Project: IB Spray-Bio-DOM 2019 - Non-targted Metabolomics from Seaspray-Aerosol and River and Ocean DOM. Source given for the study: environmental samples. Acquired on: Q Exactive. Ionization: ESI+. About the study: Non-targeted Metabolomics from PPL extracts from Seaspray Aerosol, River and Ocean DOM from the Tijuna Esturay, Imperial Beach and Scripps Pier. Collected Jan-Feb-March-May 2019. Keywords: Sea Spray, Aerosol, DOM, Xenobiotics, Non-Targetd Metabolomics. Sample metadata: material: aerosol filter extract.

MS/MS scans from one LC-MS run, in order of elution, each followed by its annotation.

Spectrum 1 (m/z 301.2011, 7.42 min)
dominant, > 30 %: 301.201 [C16H29O5+ precursor], 129.055 [C6H9O3+ (C10H20O2 lost)], 111.044 [C6H7O2+ (C10H22O3 lost)], 286.047. intermediate, 5–30 %: 101.060 [C5H9O2+], 147.065 [C6H11O4+ (C10H18O lost)], 95.086 [C7H11+], 283.099, 83.049 [C5H7O+], 81.070 [C6H9+].
Assignment: The ion is C16H29O5+. Confidence 0.97.

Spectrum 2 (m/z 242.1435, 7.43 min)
dominant, > 30 %: 186.081 [C6H12N5S+ (piece *Nc1nc(NCC)nc(SC)n1)], 242.143 [C10H20N5S+ precursor]. minor, ≤ 5 %: 91.032 [C2H7N2S+ (C8H13N3 lost)].
Assignment: Neutral formula C10H19N5S ([M+H]+); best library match Terbutryn, SMILES CCNc1nc(NC(C)(C)C)nc(SC)n1. Belongs to Organoheterocyclic compounds / Triazines.

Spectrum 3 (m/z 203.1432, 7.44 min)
dominant, > 30 %: 203.142 [C14H19O+ precursor], 143.086 [C11H11+ (C3H8O lost)], 157.101 [C12H13+ (C2H6O lost)], 185.132 [C14H17+ (H2O lost)], 145.101 [C11H13+ (C3H6O lost)], 159.117 [C12H15+ (C2H4O lost)], 175.112 [C12H15O+ (C2H4 lost)], 185.096. intermediate, 5–30 %: 119.086 [C9H11+ (C5H8O lost)], 161.096 [C11H13O+ (C3H6 lost)].
Assignment: The ion is C14H19O+. Confidence 1.00.

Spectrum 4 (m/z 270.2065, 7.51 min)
dominant, > 30 %: 170.117 [C9H16NO2+ (C6H12O lost)], 252.196 [C15H26NO2+ (H2O lost)]. intermediate, 5–30 %: 152.107 [C9H14NO+ (C6H14O2 lost)], 124.112 [C8H14N+ (C7H14O3 lost)], 100.112 [C6H14N+ (C9H14O3 lost)], 270.206 [C15H28NO3+ precursor], 83.086 [C6H11+ (C9H17NO3 lost)]. minor, ≤ 5 %: 107.085 [C8H11+ (C7H17NO3 lost)], 125.096, 98.096.
Assignment: Ion C15H28NO3+, likely [M+H]+ of C15H27NO3; structure open. Confidence 0.98.

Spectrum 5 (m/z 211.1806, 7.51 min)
dominant, > 30 %: 102.128 [C6H16N+ (C6H7NO lost)]. intermediate, 5–30 %: 211.181 [C12H23N2O+ precursor], 82.065 [C5H8N+ (C7H15NO lost)], 110.060 [C6H8NO+ (C6H15N lost)]. minor, ≤ 5 %: 85.101.
Assignment: The ion is C12H23N2O+. Confidence 1.00.

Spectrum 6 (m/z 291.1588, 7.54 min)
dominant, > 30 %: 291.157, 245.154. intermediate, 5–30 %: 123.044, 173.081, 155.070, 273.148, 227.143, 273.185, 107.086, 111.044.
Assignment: No confident match or formula.

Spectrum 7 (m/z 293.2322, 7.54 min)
dominant, > 30 %: 117.091 [C6H13O2+ (C9H20O3 lost)], 101.096 [C6H13O+ (C9H20O4 lost)], 293.231 [C15H33O5+ precursor], 83.086 [C6H11+], 275.162. intermediate, 5–30 %: 275.218, 95.086 [C7H11+ (C8H22O5 lost)], 81.070 [C6H9+], 107.086 [C8H11+ (C7H22O5 lost)], 93.070 [C7H9+].
Assignment: Ion C15H33O5+, likely [M+H]+ of C15H32O5; structure open. Confidence 0.93.

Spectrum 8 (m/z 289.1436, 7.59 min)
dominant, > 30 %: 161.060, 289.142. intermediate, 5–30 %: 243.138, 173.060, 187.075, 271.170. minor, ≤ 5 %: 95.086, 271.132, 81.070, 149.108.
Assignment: Unknown.

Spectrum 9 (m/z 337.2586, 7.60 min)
dominant, > 30 %: 87.081 [C5H11O+], 117.091 [C6H13O2+], 145.122 [C8H17O2+ (C9H20O4 lost)]. intermediate, 5–30 %: 319.190, 109.101 [C8H13+], 101.096 [C6H13O+], 107.086 [C8H11+], 81.070 [C6H9+], 95.086 [C7H11+], 103.075 [C5H11O2+].
Assignment: Ion C17H37O6+, likely [M+H]+ of C17H36O6; structure open. Confidence 0.94.
Chance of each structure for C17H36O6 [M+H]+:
CCOCC(C)OCC(C)OCC(C)OCC(C)OCC(C)O, p=0.34
CCOC(C)COC(C)COC(C)COC(C)COC(C)CO, p=0.08
none of these, p=0.58

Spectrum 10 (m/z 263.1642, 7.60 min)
dominant, > 30 %: 263.163 [C16H23O3+ precursor], 217.159 [C15H21O+ (CH2O2 lost)], 199.148 [C15H19+ (CH2O2 + H2O lost)]. intermediate, 5–30 %: 95.086 [C7H11+ (C9H12O3 lost)], 143.086 [C11H11+ (C5H12O3 lost)], 245.154 [C16H21O2+ (H2O lost)], 81.070 [C6H9+ (C10H14O3 lost)], 105.070 [C8H9+ (C8H14O3 lost)]. minor, ≤ 5 %: 157.101 [C12H13+ (C4H10O3 lost)], 123.080 [C8H11O+ (C8H12O2 lost)].
Assignment: Ion C16H23O3+, likely [M+H]+ of C16H22O3; structure open. Confidence 0.92.

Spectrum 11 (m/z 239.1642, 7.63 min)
dominant, > 30 %: 113.060 [C6H9O2+ (C8H14O lost)], 95.049 [C6H7O+ (C8H16O2 lost)], 121.101 [C9H13+ (C5H10O3 lost)], 221.153 [C14H21O2+ (H2O lost)], 239.162 [C14H23O3+ precursor], 119.086 [C9H11+ (C5H12O3 lost)], 203.143 [C14H19O+ (2 H2O lost)], 145.101 [C11H13+ (C3H10O3 lost)], 95.086 [C7H11+ (C7H12O3 lost)], 185.132 [C14H17+ (3 H2O lost)].
Assignment: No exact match. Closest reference: 7-methylidene-10-oxo-4-propan-2-ylundec-5-enoic acid, C=C(C=CC(CCC(=O)O)C(C)C)CCC(C)=O ([M+H]+ 253.1798), shifted by -14.0157 (-CH2). (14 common, 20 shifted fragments) That gives C14H22O3 ([M+H]+). Suggests one CH2 fewer (demethylated form or lower homolog). The formula is firmer than the structure.

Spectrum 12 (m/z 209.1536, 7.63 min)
dominant, > 30 %: 151.112 [C10H15O+ (C3H6O lost)], 191.143 [C13H19O+ (H2O lost)], 123.080 [C8H11O+ (C5H10O lost)], 209.153 [C13H21O2+ precursor], 107.086 [C8H11+ (C5H10O2 lost)], 109.065 [C7H9O+ (C6H12O lost)], 149.133 [C11H17+ (C2H4O2 lost)], 137.096 [C9H13O+ (C4H8O lost)], 85.065 [C5H9O+ (C8H12O lost)], 93.070 [C7H9+ (C6H12O2 lost)].
Assignment: The ion is C13H21O2+. Confidence 1.00.

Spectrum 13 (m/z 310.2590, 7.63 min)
dominant, > 30 %: 117.091 [C6H13O2+ (C9H23NO3 lost)], 293.232 [C15H33O5+ (NH3 lost)]. intermediate, 5–30 %: 175.133, 101.096 [C6H13O+], 177.149 [C9H21O3+ (C6H15NO2 lost)]. minor, ≤ 5 %: 99.081 [C6H11O+], 233.175.
Assignment: Ion C15H36NO5+, likely [M+NH4]+ of C15H32O5; structure open. Class: Organooxygen compounds. Confidence 0.96.
Chance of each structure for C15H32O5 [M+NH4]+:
CCCOCC(C)OCC(C)OCC(C)OCC(C)O, p=0.08
CC(C)OC(C)COC(C)COC(C)COC(C)CO, p=0.05
2-[2-[2-(2-propoxypropoxy)propoxy]propoxy]propan-1-ol, CCCOC(C)COC(C)COC(C)COC(C)CO (in silico), p=0.04
CCCOCCCOCCCOCCCOCCCO (in silico), p=0.03
CC(O)COC(C)COC(C)COC(C)COC(C)C, p=0.03
none of these, p=0.77

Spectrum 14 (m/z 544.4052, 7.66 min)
dominant, > 30 %: 117.091 [C6H13O2+], 103.075 [C5H11O2+], 161.117 [C8H17O3+], 175.133 [C9H19O3+]. intermediate, 5–30 %: 115.075 [C6H11O2+], 219.159 [C11H23O4+], 101.060 [C5H9O2+], 87.044 [C4H7O2+], 233.175 [C12H25O4+], 99.080 [C6H11O+].
Assignment: Ion C26H58NO10+, likely [M+NH4]+ of C26H54O10; structure open. Confidence 0.99.
Chance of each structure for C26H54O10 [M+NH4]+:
CC(O)COC(C)COC(C)COC(C)COC(C)COC(C)COC(C)COC(C)COCCO (in silico), p=0.15
CCOCC(O)COC(C)COC(C)COC(C)COC(C)COC(C)COC(C)COC(C)CO, p=0.05
CC(CO)OCC(C)OCC(C)OCC(C)OCC(C)OCC(C)OCC(C)OCC(C)OCCO (in silico), p=0.05
none of these, p=0.75

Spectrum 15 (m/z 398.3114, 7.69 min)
dominant, > 30 %: 103.075 [C5H11O2+], 117.091 [C6H13O2+], 87.081 [C5H11O+], 131.107 [C7H15O2+], 101.096 [C6H13O+], 161.117 [C8H17O3+], 381.285 [C19H41O7+ (NH3 lost)], 145.122 [C8H17O2+], 89.060 [C4H9O2+]. intermediate, 5–30 %: 101.060 [C5H9O2+].
Assignment: Ion C19H44NO7+, likely [M+NH4]+ of C19H40O7; structure open. Class: Organooxygen compounds. Confidence 0.94.
Chance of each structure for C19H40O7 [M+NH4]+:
CCCCOCCOCCOCCOCCOCCOCCOCCC, p=0.20
none of these, p=0.80

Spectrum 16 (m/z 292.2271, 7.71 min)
dominant, > 30 %: 292.227 [C18H30NO2+ precursor], 274.217 [C18H28NO+ (H2O lost)]. minor, ≤ 5 %: 95.086 [C7H11+ (C11H19NO2 lost)], 132.081 [C9H10N+ (C9H20O2 lost)], 105.070 [C8H9+ (C10H21NO2 lost)], 274.185, 246.221 [C17H28N+ (CH2O2 lost)], 274.152, 81.070 [C6H9+], 274.250.
Assignment: The ion is C18H30NO2+. Confidence 0.99.

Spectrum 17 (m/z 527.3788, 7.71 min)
dominant, > 30 %: 103.075 [C5H11O2+], 117.091 [C6H13O2+], 161.117 [C8H17O3+]. intermediate, 5–30 %: 115.075 [C6H11O2+], 101.060 [C5H9O2+], 175.133 [C9H19O3+], 219.160 [C11H23O4+], 87.044, 101.096 [C6H13O+]. minor, ≤ 5 %: 99.081 [C6H11O+].
Assignment: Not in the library, but it fragments like PPG (8) (CC(O)COC(C)COC(C)COC(C)COC(C)COC(C)COC(C)COC(C)CO) offset by +44.0262 = +C2H4O. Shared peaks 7, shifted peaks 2. Ion C26H55O10+, neutral C26H54O10. Treat the relationship as a lead only.

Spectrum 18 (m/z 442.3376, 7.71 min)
dominant, > 30 %: 103.075 [C5H11O2+], 87.081 [C5H11O+], 89.060 [C4H9O2+], 117.091 [C6H13O2+], 145.122 [C8H17O2+], 133.086 [C6H13O3+], 131.107 [C7H15O2+], 115.075 [C6H11O2+], 147.102 [C7H15O3+], 175.133 [C9H19O3+].
Assignment: Ion C21H48NO8+, likely [M+NH4]+ of C21H44O8; structure open. Class: Organooxygen compounds. Confidence 0.98.

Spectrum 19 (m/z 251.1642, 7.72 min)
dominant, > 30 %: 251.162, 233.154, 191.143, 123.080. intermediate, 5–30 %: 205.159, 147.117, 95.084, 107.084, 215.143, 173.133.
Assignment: No annotation.

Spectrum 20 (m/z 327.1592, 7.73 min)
dominant, > 30 %: 137.060 [C8H9O2+ (C12H14O2 lost)], 163.075 [C10H11O2+ (C10H12O2 lost)], 133.065 [C9H9O+ (C11H14O3 lost)]. intermediate, 5–30 %: 135.080 [C9H11O+ (C11H12O3 lost)], 131.049 [C9H7O+ (C11H16O3 lost)], 151.075 [C9H11O2+ (C11H12O2 lost)], 327.159 [C20H23O4+ precursor], 295.133 [C19H19O3+ (CH4O lost)], 103.054 [C8H7+], 121.065 [C8H9O+].
Assignment: The ion is C20H23O4+. Confidence 1.00.
Chance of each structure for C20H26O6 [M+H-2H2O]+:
Secoisolariciresinol, COc1cc(CC(CO)C(CO)Cc2ccc(O)c(OC)c2)ccc1O, p=0.30
none of these, p=0.70

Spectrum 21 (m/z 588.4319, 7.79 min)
dominant, > 30 %: 103.075 [C5H11O2+], 89.060 [C4H9O2+], 117.091 [C6H13O2+], 147.102 [C7H15O3+], 161.117 [C8H17O3+]. intermediate, 5–30 %: 101.060 [C5H9O2+], 175.133 [C9H19O3+], 205.143 [C10H21O4+], 184.073 [C9H12O4+•], 115.075 [C6H11O2+].
Assignment: Ion C28H62NO11+, likely [M+NH4]+ of C28H58O11; structure open. Class: Organooxygen compounds. Confidence 0.95.

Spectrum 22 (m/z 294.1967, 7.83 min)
dominant, > 30 %: 294.197 [C19H24N3+ precursor]. intermediate, 5–30 %: 212.118 [C13H14N3+ (C6H10 lost)], 119.060 [C7H7N2+ (C12H17N lost)], 195.092 [C13H11N2+ (C6H13N lost)], 94.065 [C6H8N+]. minor, ≤ 5 %: 100.112 [C6H14N+ (C13H10N2 lost)], 201.139 [C13H17N2+ (C6H7N lost)], 83.086 [C6H11+].
Assignment: Ion C19H24N3+, likely [M+H]+ of C19H23N3; structure open. Class: Benzene and substituted derivatives. Confidence 0.98.
Chance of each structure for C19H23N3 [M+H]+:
2-cyclohexyl-1,3-diphenylguanidine, c1ccc(NC(=NC2CCCCC2)Nc2ccccc2)cc1, p=0.30
none of these, p=0.70

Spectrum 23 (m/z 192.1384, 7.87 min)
dominant, > 30 %: 119.049 [C8H7O+ (C4H11N lost)], 192.138 [C12H18NO+ precursor]. intermediate, 5–30 %: 100.076 [C5H10NO+ (C7H8 lost)]. minor, ≤ 5 %: 91.054.
Assignment: The ion is C12H18NO+. Class: Benzene and substituted derivatives. Confidence 1.00.

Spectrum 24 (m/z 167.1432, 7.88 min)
dominant, > 30 %: 149.133 [C11H17+ (H2O lost)], 167.143 [C11H19O+ precursor], 107.086 [C8H11+ (C3H8O lost)], 83.086 [C6H11+ (C5H8O lost)], 93.070 [C7H9+ (C4H10O lost)], 121.101 [C9H13+ (C2H6O lost)], 81.070 [C6H9+ (C5H10O lost)], 84.960. intermediate, 5–30 %: 95.086 [C7H11+ (C4H8O lost)], 109.101 [C8H13+ (C3H6O lost)].
Assignment: The ion is C11H19O+. Confidence 1.00.

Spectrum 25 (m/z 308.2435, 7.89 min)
dominant, > 30 %: 115.075 [C6H11O2+ (C9H23NO3 lost)], 101.096 [C6H13O+], 117.091 [C6H13O2+ (C9H21NO3 lost)], 159.138 [C9H19O2+ (C6H15NO3 lost)]. intermediate, 5–30 %: 83.086 [C6H11+], 97.065 [C6H9O+], 191.128 [C9H19O4+ (C6H15NO lost)], 231.159 [C12H23O4+ (C3H11NO lost)], 291.218 [C15H31O5+ (NH3 lost)], 173.117.
Assignment: Ion C15H34NO5+, likely [M+NH4]+ of C15H30O5; structure open. Confidence 0.91.

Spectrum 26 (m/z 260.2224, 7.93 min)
dominant, > 30 %: 88.076 [C4H10NO+ (C10H20O2 lost)], 199.169 [C12H23O2+ (C2H7NO lost)]. intermediate, 5–30 %: 260.220 [C14H30NO3+ precursor], 106.086 [C4H12NO2+ (C10H18O lost)].
Assignment: Ion C14H30NO3+, likely [M+H]+ of C14H29NO3; structure open. Class: Fatty Acyls. Confidence 1.00.
Chance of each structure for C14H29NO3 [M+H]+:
N,N-bis(2-hydroxyethyl)decanamide, CCCCCCCCCC(=O)N(CCO)CCO, p=0.30
2-(2-hydroxyethylamino)ethyl decanoate, CCCCCCCCCC(=O)OCCNCCO, p=0.09
none of these, p=0.61

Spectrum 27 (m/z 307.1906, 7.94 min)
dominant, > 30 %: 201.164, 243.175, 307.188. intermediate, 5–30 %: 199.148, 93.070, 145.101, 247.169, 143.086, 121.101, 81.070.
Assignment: Unassigned.

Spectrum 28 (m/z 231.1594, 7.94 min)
dominant, > 30 %: 149.133 [C11H17+ (CH6O4 lost)], 231.160 [C12H23O4+ precursor], 167.143 [C11H19O+ (CH2O2 + H2O lost)]. intermediate, 5–30 %: 83.086 [C6H11+ (C6H12O4 lost)], 93.070 [C7H9+ (C5H14O4 lost)], 81.070 [C6H9+ (C6H14O4 lost)], 159.117 [C12H15+ (H8O4 lost)], 107.086 [C8H11+ (C4H12O4 lost)], 95.086 [C7H11+ (C5H12O4 lost)], 97.065 [C6H9O+ (C6H14O3 lost)].
Assignment: Level 3: C12H22O4 | [M+H]+ | Dodecanedioic acid or isomer | O=C(O)CCCCCCCCCCC(=O)O Lipid shorthand: FA 12:1;O2. Chain isomers are possible.

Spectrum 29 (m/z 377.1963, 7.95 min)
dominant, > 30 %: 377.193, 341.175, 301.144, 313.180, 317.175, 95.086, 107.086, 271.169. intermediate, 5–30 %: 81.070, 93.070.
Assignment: No annotation.

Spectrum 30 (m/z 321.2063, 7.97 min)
dominant, > 30 %: 149.023 [C8H5O3+ (C11H24O lost)], 321.205 [C19H29O4+ precursor], 257.190 [C18H25O+ (CH2O2 + H2O lost)], 275.201 [C18H27O2+ (CH2O2 lost)], 101.060 [C5H9O2+], 303.195 [C19H27O3+ (H2O lost)], 239.180 [C18H23+ (CH6O4 lost)], 229.195 [C17H25+ (C2H4O4 lost)], 235.097 [C13H15O4+ (C6H14 lost)]. intermediate, 5–30 %: 285.185 [C19H25O2+ (2 H2O lost)].
Assignment: Ion C19H29O4+, likely [M+H]+ of C19H28O4; structure open. Confidence 0.93.

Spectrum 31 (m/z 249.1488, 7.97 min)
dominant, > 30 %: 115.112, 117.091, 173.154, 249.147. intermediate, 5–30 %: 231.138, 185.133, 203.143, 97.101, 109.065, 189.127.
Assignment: Unknown.

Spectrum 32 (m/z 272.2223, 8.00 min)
dominant, > 30 %: 170.118 [C9H16NO2+ (C6H14O lost)], 254.212 [C15H28NO2+ (H2O lost)], 85.101 [C6H13+ (C9H17NO3 lost)]. intermediate, 5–30 %: 102.128 [C6H16N+ (C9H14O3 lost)], 152.107, 124.112 [C8H14N+ (C7H16O3 lost)], 107.086 [C8H11+ (C7H19NO3 lost)], 272.221 [C15H30NO3+ precursor], 125.096 [C8H13O+ (C7H17NO2 lost)], 97.101 [C7H13+ (C8H17NO3 lost)].
Assignment: Ion C15H30NO3+, likely [M+H]+ of C15H29NO3; structure open. Class: Fatty Acyls. Confidence 0.99.
Chance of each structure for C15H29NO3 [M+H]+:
9-(hexylamino)-9-oxononanoic acid, CCCCCCNC(=O)CCCCCCCC(=O)O, p=0.21
none of these, p=0.79

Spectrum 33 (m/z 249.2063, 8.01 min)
dominant, > 30 %: 115.112 [C7H15O+ (C6H14O3 lost)], 117.091 [C6H13O2+ (C7H16O2 lost)], 173.154 [C10H21O2+ (C3H8O2 lost)]. intermediate, 5–30 %: 97.101 [C7H13+ (C6H16O4 lost)], 231.138. minor, ≤ 5 %: 231.102, 249.205 [C13H29O4+ precursor], 203.143, 101.096 [C6H13O+ (C7H16O3 lost)], 221.097.
Assignment: Ion C13H29O4+, likely [M+H]+ of C13H28O4; structure open. Class: Organooxygen compounds. Confidence 0.99.

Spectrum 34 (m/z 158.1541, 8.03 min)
dominant, > 30 %: 158.154 [C9H20NO+ precursor]. intermediate, 5–30 %: 88.076 [C4H10NO+ (C5H10 lost)], 102.091 [C5H12NO+ (C4H8 lost)]. minor, ≤ 5 %: 116.107 [C6H14NO+ (C3H6 lost)], 100.076 [C5H10NO+ (C4H10 lost)], 81.070.
Assignment: Ion C9H20NO+, likely [M+H]+ of C9H19NO; structure open. Confidence 1.00.
Chance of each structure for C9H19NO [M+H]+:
Nonanamide, CCCCCCCCC(N)=O, p=0.30
none of these, p=0.70

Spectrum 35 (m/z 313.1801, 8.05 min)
dominant, > 30 %: 313.179 [C20H25O3+ precursor], 185.096 [C13H13O+ (C7H12O2 lost)], 159.081 [C11H11O+ (C9H14O2 lost)]. intermediate, 5–30 %: 267.174 [C19H23O+ (CH2O2 lost)], 211.112 [C15H15O+ (C5H10O2 lost)], 197.096 [C14H13O+ (C6H12O2 lost)], 145.065 [C10H9O+ (C10H16O2 lost)], 157.101 [C12H13+ (C8H12O3 lost)]. minor, ≤ 5 %: 252.151, 95.086.
Assignment: The ion is C20H25O3+. Class: Prenol lipids. Confidence 1.00.

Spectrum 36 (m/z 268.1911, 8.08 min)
dominant, > 30 %: 233.154 [C15H21O2+ (H2O + NH3 lost)], 205.159 [C14H21O+ (CH5NO2 lost)], 159.117 [C12H15+ (C3H11NO3 lost)], 187.148 [C14H19+ (CH7NO3 lost)], 251.164 [C15H23O3+ (NH3 lost)]. intermediate, 5–30 %: 147.117 [C11H15+ (C4H11NO3 lost)], 215.143 [C15H19O+ (2 H2O + NH3 lost)], 207.138, 133.101 [C10H13+ (C5H13NO3 lost)], 250.188.
Assignment: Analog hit: Ambrosic acid | C=C(C(=O)O)C1CC2(C)C(=O)CCC23OC1CC3C | [M+NH4]+ | delta -13.9793 | +H2 -O. 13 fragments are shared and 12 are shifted. So [M+NH4]+ of C15H22O3. The formula is firmer than the structure.

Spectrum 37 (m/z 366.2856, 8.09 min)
dominant, > 30 %: 115.076 [C6H11O2+], 117.091 [C6H13O2+], 173.081 [C8H13O4+ (C10H27NO2 lost)], 155.143 [C10H19O+]. intermediate, 5–30 %: 175.133 [C9H19O3+ (C9H21NO3 lost)], 101.060 [C5H9O2+], 129.055 [C6H9O3+], 349.259 [C18H37O6+ (NH3 lost)], 99.044 [C5H7O2+], 212.118.
Assignment: Ion formula probably C18H40NO6+. Confidence 0.84.

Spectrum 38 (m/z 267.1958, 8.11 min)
dominant, > 30 %: 249.185 [C16H25O2+ (H2O lost)], 231.175 [C16H23O+ (2 H2O lost)], 189.164 [C14H21+ (C2H6O3 lost)], 147.117 [C11H15+ (C5H12O3 lost)], 133.101 [C10H13+ (C6H14O3 lost)]. intermediate, 5–30 %: 203.180 [C15H23+ (CH2O2 + H2O lost)], 163.148 [C12H19+ (C4H8O3 lost)], 213.164 [C16H21+ (3 H2O lost)], 207.174 [C14H23O+ (C2H4O2 lost)], 95.086 [C7H11+ (C9H16O3 lost)].
Assignment: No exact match. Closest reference: 12,15-dihydroxy-7-methyl-8-oxabicyclo[11.3.0]hexadeca-2,10-dien-9-one, CC1CCCC=CC2CC(O)CC2C(O)C=CC(=O)O1 ([M+H-H2O]+ 263.1642), shifted by +4.0313 (+H4). (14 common, 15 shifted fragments) That gives C16H27O3+. The formula is firmer than the structure.
